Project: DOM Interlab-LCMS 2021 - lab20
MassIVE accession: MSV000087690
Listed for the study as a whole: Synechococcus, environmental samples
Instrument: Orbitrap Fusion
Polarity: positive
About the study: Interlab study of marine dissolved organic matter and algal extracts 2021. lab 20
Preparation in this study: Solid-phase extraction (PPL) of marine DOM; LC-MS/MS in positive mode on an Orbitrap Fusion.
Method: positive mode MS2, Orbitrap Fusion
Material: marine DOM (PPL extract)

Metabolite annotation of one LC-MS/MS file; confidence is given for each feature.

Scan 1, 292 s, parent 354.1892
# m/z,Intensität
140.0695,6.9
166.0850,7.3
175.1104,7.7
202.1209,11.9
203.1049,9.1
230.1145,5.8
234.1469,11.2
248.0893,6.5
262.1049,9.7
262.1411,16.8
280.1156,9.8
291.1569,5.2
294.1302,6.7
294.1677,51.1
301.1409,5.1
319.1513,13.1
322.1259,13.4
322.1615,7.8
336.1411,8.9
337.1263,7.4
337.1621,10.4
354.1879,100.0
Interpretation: Composition C18H28NO6+; not identified further. Class: Carboxylic acids and derivatives. Confidence 0.99.
Peak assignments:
354.1879 C18H28NO6+ (precursor)
337.1621 C18H25O6+ (loss of NH3)
322.1615 C17H24NO5+ (loss of CH4O)
319.1513 C18H23O5+ (loss of H2O + NH3)
301.1409 C18H21O4+ (loss of 2 H2O + NH3)
294.1677 C16H24NO4+ (loss of C2H4O2)
291.1569 C17H23O4+ (loss of CH5NO2)
280.1156 C14H18NO5+ (loss of C4H10O)
262.1411 C15H20NO3+ (loss of C3H8O3)
234.1469 C14H20NO2+ (loss of C4H8O4)
203.1049 C13H15O2+ (loss of C5H13NO4)
202.1209 C13H16NO+ (loss of C5H12O5)
175.1104 C12H15O+ (loss of C6H13NO5)
166.0850 C9H12NO2+ (loss of C9H16O4)
140.0695 C7H10NO2+

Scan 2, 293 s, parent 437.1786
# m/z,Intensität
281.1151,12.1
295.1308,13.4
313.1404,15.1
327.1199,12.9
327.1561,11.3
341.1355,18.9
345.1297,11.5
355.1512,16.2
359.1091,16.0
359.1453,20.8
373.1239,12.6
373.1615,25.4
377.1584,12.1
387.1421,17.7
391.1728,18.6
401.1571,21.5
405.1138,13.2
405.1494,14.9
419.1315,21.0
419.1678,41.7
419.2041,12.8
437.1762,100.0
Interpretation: Ion C22H29O9+, likely [M+H]+ of C22H28O9; structure open. Confidence 0.90.
Peak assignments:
437.1762 C22H29O9+ (precursor)
419.1678 C22H27O8+ (loss of H2O)
401.1571 C22H25O7+ (loss of 2 H2O)
391.1728 C21H27O7+ (loss of CH2O2)
373.1615 C21H25O6+ (loss of CH2O2 + H2O)
359.1453 C20H23O6+ (loss of C2H6O3)
359.1091 C19H19O7+ (loss of C3H10O2)
355.1512 C21H23O5+ (loss of CH6O4)
345.1297 C19H21O6+ (loss of C3H8O3)
341.1355 C20H21O5+ (loss of C2H8O4)
327.1561 C20H23O4+ (loss of C2H6O5)
327.1199 C19H19O5+ (loss of C3H10O4)
313.1404 C19H21O4+ (loss of C3H8O5)
295.1308 C19H19O3+ (loss of C3H10O6)

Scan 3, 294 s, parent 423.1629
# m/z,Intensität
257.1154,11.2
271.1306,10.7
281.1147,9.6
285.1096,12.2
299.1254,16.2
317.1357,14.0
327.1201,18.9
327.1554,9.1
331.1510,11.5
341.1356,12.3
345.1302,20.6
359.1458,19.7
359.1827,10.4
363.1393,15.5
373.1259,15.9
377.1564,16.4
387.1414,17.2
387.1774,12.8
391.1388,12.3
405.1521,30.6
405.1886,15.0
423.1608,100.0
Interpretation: Ion C21H27O9+, likely [M+H]+ of C21H26O9; structure open. Confidence 0.86.
Peak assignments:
423.1608 C21H27O9+ (precursor)
405.1521 C21H25O8+ (loss of H2O)
387.1414 C21H23O7+ (loss of 2 H2O)
377.1564 C20H25O7+ (loss of CH2O2)
373.1259 C20H21O7+ (loss of CH6O2)
359.1458 C20H23O6+ (loss of CH2O2 + H2O)
345.1302 C19H21O6+ (loss of C2H6O3)
341.1356 C20H21O5+ (loss of CH6O4)
331.1510 C19H23O5+ (loss of C2H4O4)
327.1201 C19H19O5+ (loss of C2H8O4)
317.1357 C18H21O5+ (loss of C3H6O4)
299.1254 C18H19O4+ (loss of C3H8O5)
285.1096 C17H17O4+ (loss of C4H10O5)
281.1147 C18H17O3+ (loss of C3H10O6)
271.1306 C17H19O3+ (loss of C4H8O6)
257.1154 C16H17O3+ (loss of C5H10O6)

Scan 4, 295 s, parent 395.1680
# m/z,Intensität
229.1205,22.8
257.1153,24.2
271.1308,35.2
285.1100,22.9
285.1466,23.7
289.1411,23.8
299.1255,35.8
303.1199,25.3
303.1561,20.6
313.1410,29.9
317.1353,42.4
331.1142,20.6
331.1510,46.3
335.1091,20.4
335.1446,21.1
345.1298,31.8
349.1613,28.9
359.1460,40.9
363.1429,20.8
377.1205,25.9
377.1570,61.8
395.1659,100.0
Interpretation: Ion C20H27O8+, likely [M+H]+ of C20H26O8; structure open. Confidence 0.97.
Peak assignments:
395.1659 C20H27O8+ (precursor)
377.1570 C20H25O7+ (loss of H2O)
359.1460 C20H23O6+ (loss of 2 H2O)
349.1613 C19H25O6+ (loss of CH2O2)
345.1298 C19H21O6+ (loss of CH6O2)
335.1091 C17H19O7+ (loss of C3H8O)
331.1510 C19H23O5+ (loss of CH2O2 + H2O)
331.1142 C18H19O6+ (loss of C2H8O2)
317.1353 C18H21O5+ (loss of C2H6O3)
313.1410 C19H21O4+ (loss of CH6O4)
303.1561 C18H23O4+ (loss of C2H4O4)
303.1199 C17H19O5+ (loss of C3H8O3)
299.1255 C18H19O4+ (loss of C2H8O4)
289.1411 C17H21O4+ (loss of C3H6O4)
285.1466 C18H21O3+ (loss of C2H6O5)
285.1100 C17H17O4+ (loss of C3H10O4)
271.1308 C17H19O3+ (loss of C3H8O5)
257.1153 C16H17O3+ (loss of C4H10O5)
229.1205 C15H17O2+ (loss of C5H10O6)

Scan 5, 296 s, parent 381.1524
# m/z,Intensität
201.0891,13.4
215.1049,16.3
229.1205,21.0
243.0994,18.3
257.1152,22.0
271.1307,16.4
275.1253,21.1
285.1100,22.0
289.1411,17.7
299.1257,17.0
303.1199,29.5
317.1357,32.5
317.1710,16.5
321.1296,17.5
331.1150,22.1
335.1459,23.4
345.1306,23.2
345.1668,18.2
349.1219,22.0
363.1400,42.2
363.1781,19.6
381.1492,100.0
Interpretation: Composition C19H25O8+; not identified further. Confidence 1.00.
Peak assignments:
381.1492 C19H25O8+ (precursor)
363.1400 C19H23O7+ (loss of H2O)
345.1306 C19H21O6+ (loss of 2 H2O)
335.1459 C18H23O6+ (loss of CH2O2)
331.1150 C18H19O6+ (loss of CH6O2)
317.1357 C18H21O5+ (loss of CH2O2 + H2O)
303.1199 C17H19O5+ (loss of C2H6O3)
299.1257 C18H19O4+ (loss of CH6O4)
289.1411 C17H21O4+ (loss of C2H4O4)
285.1100 C17H17O4+ (loss of C2H8O4)
275.1253 C16H19O4+ (loss of C3H6O4)
271.1307 C17H19O3+ (loss of C2H6O5)
257.1152 C16H17O3+ (loss of C3H8O5)
243.0994 C15H15O3+ (loss of C4H10O5)
229.1205 C15H17O2+ (loss of C4H8O6)
215.1049 C14H15O2+ (loss of C5H10O6)
201.0891 C13H13O2+ (loss of C6H12O6)

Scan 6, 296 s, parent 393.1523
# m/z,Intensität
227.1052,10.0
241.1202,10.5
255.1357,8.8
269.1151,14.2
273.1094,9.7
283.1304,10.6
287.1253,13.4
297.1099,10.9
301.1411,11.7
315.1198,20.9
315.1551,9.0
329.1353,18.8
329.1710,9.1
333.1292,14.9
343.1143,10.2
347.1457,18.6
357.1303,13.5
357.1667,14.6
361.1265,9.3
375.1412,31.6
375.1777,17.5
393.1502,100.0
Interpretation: Composition C20H25O8+; not identified further. Confidence 1.00.
Peak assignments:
393.1502 C20H25O8+ (precursor)
375.1412 C20H23O7+ (loss of H2O)
361.1265 C19H21O7+ (loss of CH4O)
357.1303 C20H21O6+ (loss of 2 H2O)
347.1457 C19H23O6+ (loss of CH2O2)
343.1143 C19H19O6+ (loss of CH6O2)
329.1353 C19H21O5+ (loss of CH2O2 + H2O)
315.1198 C18H19O5+ (loss of C2H6O3)
301.1411 C18H21O4+ (loss of C2H4O4)
297.1099 C18H17O4+ (loss of C2H8O4)
287.1253 C17H19O4+ (loss of C3H6O4)
283.1304 C18H19O3+ (loss of C2H6O5)
273.1094 C16H17O4+ (loss of C4H8O4)
269.1151 C17H17O3+ (loss of C3H8O5)
255.1357 C17H19O2+ (loss of C3H6O6)
241.1202 C16H17O2+ (loss of C4H8O6)
227.1052 C15H15O2+ (loss of C5H10O6)

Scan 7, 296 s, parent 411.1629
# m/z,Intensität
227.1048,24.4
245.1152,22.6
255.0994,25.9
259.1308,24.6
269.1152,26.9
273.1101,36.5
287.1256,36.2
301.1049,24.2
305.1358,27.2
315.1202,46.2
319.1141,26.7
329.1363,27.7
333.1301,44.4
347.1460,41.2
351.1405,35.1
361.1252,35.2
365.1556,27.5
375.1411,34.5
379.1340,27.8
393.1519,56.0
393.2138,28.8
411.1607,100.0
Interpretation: Ion C20H27O9+, likely [M+H]+ of C20H26O9; structure open. Confidence 0.95.
Peak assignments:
411.1607 C20H27O9+ (precursor)
393.1519 C20H25O8+ (loss of H2O)
375.1411 C20H23O7+ (loss of 2 H2O)
365.1556 C19H25O7+ (loss of CH2O2)
361.1252 C19H21O7+ (loss of CH6O2)
351.1405 C18H23O7+ (loss of C2H4O2)
347.1460 C19H23O6+ (loss of CH2O2 + H2O)
333.1301 C18H21O6+ (loss of C2H6O3)
329.1363 C19H21O5+ (loss of CH6O4)
315.1202 C18H19O5+ (loss of C2H8O4)
305.1358 C17H21O5+ (loss of C3H6O4)
301.1049 C17H17O5+ (loss of C3H10O4)
287.1256 C17H19O4+ (loss of C3H8O5)
273.1101 C16H17O4+ (loss of C4H10O5)
269.1152 C17H17O3+ (loss of C3H10O6)
259.1308 C16H19O3+ (loss of C4H8O6)
245.1152 C15H17O3+ (loss of C5H10O6)
227.1048 C15H15O2+ (loss of C5H12O7)

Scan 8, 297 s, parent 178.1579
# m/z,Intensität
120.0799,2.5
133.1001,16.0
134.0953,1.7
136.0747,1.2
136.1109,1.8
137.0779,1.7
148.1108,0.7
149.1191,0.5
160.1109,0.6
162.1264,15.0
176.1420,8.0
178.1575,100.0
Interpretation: Ion C12H20N+, likely [M+H]+ of C12H19N; structure open. Class: Benzene and substituted derivatives. Confidence 0.98.
Ranked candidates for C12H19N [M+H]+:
2,6-Diisopropylaniline, CC(C)c1cccc(C(C)C)c1N (31%)
not listed (69%)
Peak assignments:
178.1575 C12H20N+ (precursor)
162.1264 C11H16N+ (loss of CH4)
148.1108 C10H14N+ (loss of C2H6)
136.1109 C9H14N+ (loss of C3H6)
134.0953 C9H12N+ (loss of C3H8)
133.1001 C10H13+ (loss of C2H7N)
120.0799 C8H10N+ (loss of C4H10)

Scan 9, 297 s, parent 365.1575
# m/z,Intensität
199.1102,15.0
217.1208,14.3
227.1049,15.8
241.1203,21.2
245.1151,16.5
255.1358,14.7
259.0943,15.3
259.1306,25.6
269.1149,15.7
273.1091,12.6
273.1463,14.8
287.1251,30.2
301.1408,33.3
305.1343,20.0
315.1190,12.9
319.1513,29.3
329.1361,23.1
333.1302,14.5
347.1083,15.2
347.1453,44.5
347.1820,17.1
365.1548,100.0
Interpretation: Composition C19H25O7+; not identified further. Confidence 1.00.
Peak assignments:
365.1548 C19H25O7+ (precursor)
347.1453 C19H23O6+ (loss of H2O)
333.1302 C18H21O6+ (loss of CH4O)
329.1361 C19H21O5+ (loss of 2 H2O)
319.1513 C18H23O5+ (loss of CH2O2)
301.1408 C18H21O4+ (loss of CH2O2 + H2O)
287.1251 C17H19O4+ (loss of C2H6O3)
273.1463 C17H21O3+ (loss of C2H4O4)
273.1091 C16H17O4+ (loss of C3H8O3)
269.1149 C17H17O3+ (loss of C2H8O4)
259.1306 C16H19O3+ (loss of C3H6O4)
259.0943 C15H15O4+ (loss of C4H10O3)
255.1358 C17H19O2+ (loss of C2H6O5)
245.1151 C15H17O3+ (loss of C4H8O4)
241.1203 C16H17O2+ (loss of C3H8O5)
227.1049 C15H15O2+ (loss of C4H10O5)
217.1208 C14H17O2+ (loss of C5H8O5)
199.1102 C14H15O+ (loss of C5H10O6)

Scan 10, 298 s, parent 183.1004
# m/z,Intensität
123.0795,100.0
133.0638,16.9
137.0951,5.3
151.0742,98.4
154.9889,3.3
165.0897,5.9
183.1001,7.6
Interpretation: Composition C10H15O3+; not identified further. Confidence 0.98.
Peak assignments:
183.1001 C10H15O3+ (precursor)
165.0897 C10H13O2+ (loss of H2O)
151.0742 C9H11O2+ (loss of CH4O)
137.0951 C9H13O+ (loss of CH2O2)
133.0638 C9H9O+ (loss of CH6O2)
123.0795 C8H11O+ (loss of C2H4O2)

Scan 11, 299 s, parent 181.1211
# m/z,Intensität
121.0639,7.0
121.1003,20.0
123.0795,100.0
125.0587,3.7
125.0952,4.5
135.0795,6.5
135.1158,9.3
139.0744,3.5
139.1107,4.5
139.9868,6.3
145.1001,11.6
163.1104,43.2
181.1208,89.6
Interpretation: Composition C11H17O2+; not identified further. Confidence 1.00.
Peak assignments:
181.1208 C11H17O2+ (precursor)
163.1104 C11H15O+ (loss of H2O)
145.1001 C11H13+ (loss of 2 H2O)
139.1107 C9H15O+ (loss of C2H2O)
135.1158 C10H15+ (loss of CH2O2)
135.0795 C9H11O+ (loss of C2H6O)
125.0952 C8H13O+ (loss of C3H4O)
123.0795 C8H11O+ (loss of C3H6O)
121.1003 C9H13+ (loss of C2H4O2)
121.0639 C8H9O+ (loss of C3H8O)

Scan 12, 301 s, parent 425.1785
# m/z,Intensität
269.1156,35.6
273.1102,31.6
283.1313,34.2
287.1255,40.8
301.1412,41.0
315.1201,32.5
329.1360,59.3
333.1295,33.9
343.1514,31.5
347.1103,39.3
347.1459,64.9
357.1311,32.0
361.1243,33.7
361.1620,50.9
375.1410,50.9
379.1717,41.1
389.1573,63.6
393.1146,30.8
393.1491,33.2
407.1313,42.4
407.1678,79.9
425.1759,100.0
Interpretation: Ion C21H29O9+, likely [M+H]+ of C21H28O9; structure open. Confidence 0.83.
Peak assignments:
425.1759 C21H29O9+ (precursor)
407.1678 C21H27O8+ (loss of H2O)
389.1573 C21H25O7+ (loss of 2 H2O)
379.1717 C20H27O7+ (loss of CH2O2)
375.1410 C20H23O7+ (loss of CH6O2)
361.1620 C20H25O6+ (loss of CH2O2 + H2O)
361.1243 C19H21O7+ (loss of C2H8O2)
357.1311 C20H21O6+ (loss of CH8O3)
347.1459 C19H23O6+ (loss of C2H6O3)
347.1103 C18H19O7+ (loss of C3H10O2)
343.1514 C20H23O5+ (loss of CH6O4)
329.1360 C19H21O5+ (loss of C2H8O4)
315.1201 C18H19O5+ (loss of C3H10O4)
301.1412 C18H21O4+ (loss of C3H8O5)
287.1255 C17H19O4+ (loss of C4H10O5)
283.1313 C18H19O3+ (loss of C3H10O6)
273.1102 C16H17O4+ (loss of C5H12O5)

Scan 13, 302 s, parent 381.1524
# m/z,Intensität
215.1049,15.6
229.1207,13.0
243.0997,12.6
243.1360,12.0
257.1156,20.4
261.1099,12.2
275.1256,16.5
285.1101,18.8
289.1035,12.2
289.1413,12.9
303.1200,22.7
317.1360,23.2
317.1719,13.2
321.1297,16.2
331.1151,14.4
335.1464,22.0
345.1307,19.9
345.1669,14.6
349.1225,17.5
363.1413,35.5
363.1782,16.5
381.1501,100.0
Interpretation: Composition C19H25O8+; not identified further. Confidence 1.00.
Peak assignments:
381.1501 C19H25O8+ (precursor)
363.1413 C19H23O7+ (loss of H2O)
345.1307 C19H21O6+ (loss of 2 H2O)
335.1464 C18H23O6+ (loss of CH2O2)
331.1151 C18H19O6+ (loss of CH6O2)
317.1360 C18H21O5+ (loss of CH2O2 + H2O)
303.1200 C17H19O5+ (loss of C2H6O3)
289.1413 C17H21O4+ (loss of C2H4O4)
285.1101 C17H17O4+ (loss of C2H8O4)
275.1256 C16H19O4+ (loss of C3H6O4)
261.1099 C15H17O4+ (loss of C4H8O4)
257.1156 C16H17O3+ (loss of C3H8O5)
243.1360 C16H19O2+ (loss of C3H6O6)
243.0997 C15H15O3+ (loss of C4H10O5)
229.1207 C15H17O2+ (loss of C4H8O6)
215.1049 C14H15O2+ (loss of C5H10O6)

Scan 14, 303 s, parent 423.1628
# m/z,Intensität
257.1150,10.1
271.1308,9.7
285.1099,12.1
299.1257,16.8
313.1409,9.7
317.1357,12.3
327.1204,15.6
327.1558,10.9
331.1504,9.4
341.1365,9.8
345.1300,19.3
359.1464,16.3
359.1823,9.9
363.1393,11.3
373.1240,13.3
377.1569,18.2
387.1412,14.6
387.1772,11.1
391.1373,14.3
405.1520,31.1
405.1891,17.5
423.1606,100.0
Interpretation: Composition C21H27O9+; not identified further. Confidence 1.00.
Peak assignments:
423.1606 C21H27O9+ (precursor)
405.1520 C21H25O8+ (loss of H2O)
387.1412 C21H23O7+ (loss of 2 H2O)
377.1569 C20H25O7+ (loss of CH2O2)
359.1464 C20H23O6+ (loss of CH2O2 + H2O)
345.1300 C19H21O6+ (loss of C2H6O3)
341.1365 C20H21O5+ (loss of CH6O4)
331.1504 C19H23O5+ (loss of C2H4O4)
327.1558 C20H23O4+ (loss of CH4O5)
327.1204 C19H19O5+ (loss of C2H8O4)
317.1357 C18H21O5+ (loss of C3H6O4)
313.1409 C19H21O4+ (loss of C2H6O5)
299.1257 C18H19O4+ (loss of C3H8O5)
285.1099 C17H17O4+ (loss of C4H10O5)
271.1308 C17H19O3+ (loss of C4H8O6)
257.1150 C16H17O3+ (loss of C5H10O6)

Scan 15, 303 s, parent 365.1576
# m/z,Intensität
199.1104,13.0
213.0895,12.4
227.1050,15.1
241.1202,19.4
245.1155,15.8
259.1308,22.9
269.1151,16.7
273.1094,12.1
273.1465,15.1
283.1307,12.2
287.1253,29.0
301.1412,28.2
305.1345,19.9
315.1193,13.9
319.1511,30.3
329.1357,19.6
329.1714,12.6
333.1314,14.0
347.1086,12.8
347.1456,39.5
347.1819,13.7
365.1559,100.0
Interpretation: Composition C19H25O7+; not identified further. Confidence 1.00.
Peak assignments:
365.1559 C19H25O7+ (precursor)
347.1456 C19H23O6+ (loss of H2O)
333.1314 C18H21O6+ (loss of CH4O)
329.1357 C19H21O5+ (loss of 2 H2O)
319.1511 C18H23O5+ (loss of CH2O2)
315.1193 C18H19O5+ (loss of CH6O2)
301.1412 C18H21O4+ (loss of CH2O2 + H2O)
287.1253 C17H19O4+ (loss of C2H6O3)
283.1307 C18H19O3+ (loss of CH6O4)
273.1465 C17H21O3+ (loss of C2H4O4)
273.1094 C16H17O4+ (loss of C3H8O3)
269.1151 C17H17O3+ (loss of C2H8O4)
259.1308 C16H19O3+ (loss of C3H6O4)
245.1155 C15H17O3+ (loss of C4H8O4)
241.1202 C16H17O2+ (loss of C3H8O5)
227.1050 C15H15O2+ (loss of C4H10O5)
213.0895 C14H13O2+ (loss of C5H12O5)
199.1104 C14H15O+ (loss of C5H10O6)

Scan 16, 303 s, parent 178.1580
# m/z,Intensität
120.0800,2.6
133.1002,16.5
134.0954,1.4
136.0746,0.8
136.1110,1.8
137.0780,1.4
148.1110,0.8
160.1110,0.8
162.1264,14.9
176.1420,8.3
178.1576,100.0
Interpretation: Ion C12H20N+, likely [M+H]+ of C12H19N; structure open. Class: Benzene and substituted derivatives. Confidence 0.98.
Ranked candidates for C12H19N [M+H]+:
2,6-Diisopropylaniline, CC(C)c1cccc(C(C)C)c1N (31%)
not listed (69%)
Peak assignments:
178.1576 C12H20N+ (precursor)
162.1264 C11H16N+ (loss of CH4)
148.1110 C10H14N+ (loss of C2H6)
136.1110 C9H14N+ (loss of C3H6)
134.0954 C9H12N+ (loss of C3H8)
133.1002 C10H13+ (loss of C2H7N)
120.0800 C8H10N+ (loss of C4H10)

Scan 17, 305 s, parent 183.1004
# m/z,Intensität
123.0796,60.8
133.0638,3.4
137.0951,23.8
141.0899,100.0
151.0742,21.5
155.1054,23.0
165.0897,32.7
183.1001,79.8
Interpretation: Composition C10H15O3+; not identified further. Confidence 1.00.
Peak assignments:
183.1001 C10H15O3+ (precursor)
165.0897 C10H13O2+ (loss of H2O)
155.1054 C9H15O2+ (loss of CO)
151.0742 C9H11O2+ (loss of CH4O)
141.0899 C8H13O2+ (loss of C2H2O)
137.0951 C9H13O+ (loss of CH2O2)
123.0796 C8H11O+ (loss of C2H4O2)

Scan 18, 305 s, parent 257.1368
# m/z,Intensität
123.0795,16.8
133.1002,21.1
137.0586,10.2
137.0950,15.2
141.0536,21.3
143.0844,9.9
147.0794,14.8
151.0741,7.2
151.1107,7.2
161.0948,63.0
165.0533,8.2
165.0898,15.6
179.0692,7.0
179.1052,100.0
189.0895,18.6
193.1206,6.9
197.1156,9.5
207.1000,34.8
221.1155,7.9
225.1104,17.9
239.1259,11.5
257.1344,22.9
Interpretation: Ion C13H21O5+, likely [M+H]+ of C13H20O5; structure open. Confidence 0.85.
Peak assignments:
257.1344 C13H21O5+ (precursor)
239.1259 C13H19O4+ (loss of H2O)
225.1104 C12H17O4+ (loss of CH4O)
221.1155 C13H17O3+ (loss of 2 H2O)
207.1000 C12H15O3+ (loss of CH6O2)
197.1156 C11H17O3+ (loss of C2H4O2)
193.1206 C12H17O2+ (loss of CH2O2 + H2O)
189.0895 C12H13O2+ (loss of CH8O3)
179.1052 C11H15O2+ (loss of C2H6O3)
179.0692 C10H11O3+ (loss of C3H10O2)
165.0898 C10H13O2+ (loss of C3H8O3)
161.0948 C11H13O+ (loss of C2H8O4)
151.1107 C10H15O+ (loss of C3H6O4)
151.0741 C9H11O2+ (loss of C4H10O3)
147.0794 C10H11O+ (loss of C3H10O4)
143.0844 C11H11+ (loss of C2H10O5)
141.0536 C7H9O3+ (loss of C6H12O2)
137.0950 C9H13O+ (loss of C4H8O4)
137.0586 C8H9O2+ (loss of C5H12O3)
133.1002 C10H13+ (loss of C3H8O5)
123.0795 C8H11O+ (loss of C5H10O4)

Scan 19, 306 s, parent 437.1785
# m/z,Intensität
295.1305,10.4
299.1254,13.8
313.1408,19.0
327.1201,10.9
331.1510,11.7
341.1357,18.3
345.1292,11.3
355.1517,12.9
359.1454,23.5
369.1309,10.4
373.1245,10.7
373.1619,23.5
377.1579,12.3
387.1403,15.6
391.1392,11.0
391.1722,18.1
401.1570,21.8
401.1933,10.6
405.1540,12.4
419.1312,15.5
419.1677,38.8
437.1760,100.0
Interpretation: Ion C22H29O9+, likely [M+H]+ of C22H28O9; structure open. Confidence 0.90.
Peak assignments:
437.1760 C22H29O9+ (precursor)
419.1677 C22H27O8+ (loss of H2O)
401.1570 C22H25O7+ (loss of 2 H2O)
391.1722 C21H27O7+ (loss of CH2O2)
387.1403 C21H23O7+ (loss of CH6O2)
373.1619 C21H25O6+ (loss of CH2O2 + H2O)
373.1245 C20H21O7+ (loss of C2H8O2)
369.1309 C21H21O6+ (loss of CH8O3)
359.1454 C20H23O6+ (loss of C2H6O3)
355.1517 C21H23O5+ (loss of CH6O4)
341.1357 C20H21O5+ (loss of C2H8O4)
331.1510 C19H23O5+ (loss of C3H6O4)
327.1201 C19H19O5+ (loss of C3H10O4)
313.1408 C19H21O4+ (loss of C3H8O5)
299.1254 C18H19O4+ (loss of C4H10O5)
295.1305 C19H19O3+ (loss of C3H10O6)

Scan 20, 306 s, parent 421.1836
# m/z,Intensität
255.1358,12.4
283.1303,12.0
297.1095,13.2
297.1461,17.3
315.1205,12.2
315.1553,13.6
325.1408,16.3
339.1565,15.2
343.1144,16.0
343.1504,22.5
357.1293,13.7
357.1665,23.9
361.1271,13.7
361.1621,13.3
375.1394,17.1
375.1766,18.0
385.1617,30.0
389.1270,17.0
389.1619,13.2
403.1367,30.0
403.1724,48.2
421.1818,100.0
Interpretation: Ion C22H29O8+, likely [M+H]+ of C22H28O8; structure open. Confidence 0.91.
Peak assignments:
421.1818 C22H29O8+ (precursor)
403.1724 C22H27O7+ (loss of H2O)
385.1617 C22H25O6+ (loss of 2 H2O)
375.1766 C21H27O6+ (loss of CH2O2)
361.1621 C20H25O6+ (loss of C2H4O2)
357.1665 C21H25O5+ (loss of CH2O2 + H2O)
343.1504 C20H23O5+ (loss of C2H6O3)
343.1144 C19H19O6+ (loss of C3H10O2)
339.1565 C21H23O4+ (loss of CH6O4)
325.1408 C20H21O4+ (loss of C2H8O4)
315.1205 C18H19O5+ (loss of C4H10O3)
297.1461 C19H21O3+ (loss of C3H8O5)
283.1303 C18H19O3+ (loss of C4H10O5)
255.1358 C17H19O2+ (loss of C5H10O6)

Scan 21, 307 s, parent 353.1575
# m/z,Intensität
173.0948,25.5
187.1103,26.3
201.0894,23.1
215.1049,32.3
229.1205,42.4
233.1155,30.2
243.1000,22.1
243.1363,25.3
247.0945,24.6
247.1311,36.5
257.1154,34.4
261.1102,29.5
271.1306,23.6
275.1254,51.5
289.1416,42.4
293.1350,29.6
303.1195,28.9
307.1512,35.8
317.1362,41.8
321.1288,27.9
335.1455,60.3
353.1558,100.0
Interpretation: Ion C18H25O7+, likely [M+H]+ of C18H24O7; structure open. Confidence 0.94.
Peak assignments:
353.1558 C18H25O7+ (precursor)
335.1455 C18H23O6+ (loss of H2O)
317.1362 C18H21O5+ (loss of 2 H2O)
307.1512 C17H23O5+ (loss of CH2O2)
303.1195 C17H19O5+ (loss of CH6O2)
289.1416 C17H21O4+ (loss of CH2O2 + H2O)
275.1254 C16H19O4+ (loss of C2H6O3)
271.1306 C17H19O3+ (loss of CH6O4)
261.1102 C15H17O4+ (loss of C3H8O3)
257.1154 C16H17O3+ (loss of C2H8O4)
247.1311 C15H19O3+ (loss of C3H6O4)
247.0945 C14H15O4+ (loss of C4H10O3)
243.1363 C16H19O2+ (loss of C2H6O5)
243.1000 C15H15O3+ (loss of C3H10O4)
233.1155 C14H17O3+ (loss of C4H8O4)
229.1205 C15H17O2+ (loss of C3H8O5)
215.1049 C14H15O2+ (loss of C4H10O5)
201.0894 C13H13O2+ (loss of C5H12O5)
187.1103 C13H15O+ (loss of C5H10O6)
173.0948 C12H13O+ (loss of C6H12O6)

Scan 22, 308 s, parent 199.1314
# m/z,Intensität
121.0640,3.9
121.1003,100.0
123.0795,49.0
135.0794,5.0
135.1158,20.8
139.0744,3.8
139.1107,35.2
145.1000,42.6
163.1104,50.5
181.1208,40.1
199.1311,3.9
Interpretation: Composition C11H19O3+; not identified further. Confidence 1.00.
Peak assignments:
199.1311 C11H19O3+ (precursor)
181.1208 C11H17O2+ (loss of H2O)
163.1104 C11H15O+ (loss of 2 H2O)
145.1000 C11H13+ (loss of 3 H2O)
139.1107 C9H15O+ (loss of C2H4O2)
135.1158 C10H15+ (loss of CH2O2 + H2O)
135.0794 C9H11O+ (loss of C2H8O2)
123.0795 C8H11O+ (loss of C3H8O2)
121.1003 C9H13+ (loss of C2H6O3)

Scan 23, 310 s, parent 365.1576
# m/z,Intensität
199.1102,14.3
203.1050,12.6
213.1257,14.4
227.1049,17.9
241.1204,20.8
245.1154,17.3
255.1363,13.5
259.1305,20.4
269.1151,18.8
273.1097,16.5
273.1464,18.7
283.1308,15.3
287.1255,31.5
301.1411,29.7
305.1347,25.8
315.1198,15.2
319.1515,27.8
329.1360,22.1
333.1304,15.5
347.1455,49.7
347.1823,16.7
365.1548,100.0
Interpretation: Composition C19H25O7+; not identified further. Confidence 1.00.
Peak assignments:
365.1548 C19H25O7+ (precursor)
347.1455 C19H23O6+ (loss of H2O)
333.1304 C18H21O6+ (loss of CH4O)
329.1360 C19H21O5+ (loss of 2 H2O)
319.1515 C18H23O5+ (loss of CH2O2)
315.1198 C18H19O5+ (loss of CH6O2)
301.1411 C18H21O4+ (loss of CH2O2 + H2O)
287.1255 C17H19O4+ (loss of C2H6O3)
283.1308 C18H19O3+ (loss of CH6O4)
273.1464 C17H21O3+ (loss of C2H4O4)
273.1097 C16H17O4+ (loss of C3H8O3)
269.1151 C17H17O3+ (loss of C2H8O4)
259.1305 C16H19O3+ (loss of C3H6O4)
255.1363 C17H19O2+ (loss of C2H6O5)
245.1154 C15H17O3+ (loss of C4H8O4)
241.1204 C16H17O2+ (loss of C3H8O5)
227.1049 C15H15O2+ (loss of C4H10O5)
213.1257 C15H17O+ (loss of C4H8O6)
203.1050 C13H15O2+ (loss of C6H10O5)
199.1102 C14H15O+ (loss of C5H10O6)

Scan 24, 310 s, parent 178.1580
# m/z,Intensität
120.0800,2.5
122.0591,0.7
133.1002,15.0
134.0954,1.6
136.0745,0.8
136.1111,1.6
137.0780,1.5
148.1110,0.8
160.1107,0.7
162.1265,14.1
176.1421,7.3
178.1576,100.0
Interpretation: Ion C12H20N+, likely [M+H]+ of C12H19N; structure open. Class: Benzene and substituted derivatives. Confidence 0.98.
Ranked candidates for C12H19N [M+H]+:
2,6-Diisopropylaniline, CC(C)c1cccc(C(C)C)c1N (31%)
not listed (69%)
Peak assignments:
178.1576 C12H20N+ (precursor)
162.1265 C11H16N+ (loss of CH4)
148.1110 C10H14N+ (loss of C2H6)
136.1111 C9H14N+ (loss of C3H6)
134.0954 C9H12N+ (loss of C3H8)
133.1002 C10H13+ (loss of C2H7N)
120.0800 C8H10N+ (loss of C4H10)

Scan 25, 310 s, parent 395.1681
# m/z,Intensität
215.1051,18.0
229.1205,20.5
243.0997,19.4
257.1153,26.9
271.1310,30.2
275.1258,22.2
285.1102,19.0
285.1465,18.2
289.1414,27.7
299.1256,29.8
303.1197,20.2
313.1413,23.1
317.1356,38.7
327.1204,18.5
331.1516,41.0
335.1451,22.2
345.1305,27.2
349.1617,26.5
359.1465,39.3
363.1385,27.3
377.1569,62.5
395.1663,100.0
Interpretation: Ion C20H27O8+, likely [M+H]+ of C20H26O8; structure open. Confidence 0.96.
Peak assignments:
395.1663 C20H27O8+ (precursor)
377.1569 C20H25O7+ (loss of H2O)
359.1465 C20H23O6+ (loss of 2 H2O)
349.1617 C19H25O6+ (loss of CH2O2)
345.1305 C19H21O6+ (loss of CH6O2)
331.1516 C19H23O5+ (loss of CH2O2 + H2O)
327.1204 C19H19O5+ (loss of CH8O3)
317.1356 C18H21O5+ (loss of C2H6O3)
313.1413 C19H21O4+ (loss of CH6O4)
303.1197 C17H19O5+ (loss of C3H8O3)
299.1256 C18H19O4+ (loss of C2H8O4)
289.1414 C17H21O4+ (loss of C3H6O4)
285.1465 C18H21O3+ (loss of C2H6O5)
285.1102 C17H17O4+ (loss of C3H10O4)
275.1258 C16H19O4+ (loss of C4H8O4)
271.1310 C17H19O3+ (loss of C3H8O5)
257.1153 C16H17O3+ (loss of C4H10O5)
243.0997 C15H15O3+ (loss of C5H12O5)
229.1205 C15H17O2+ (loss of C5H10O6)
215.1051 C14H15O2+ (loss of C6H12O6)
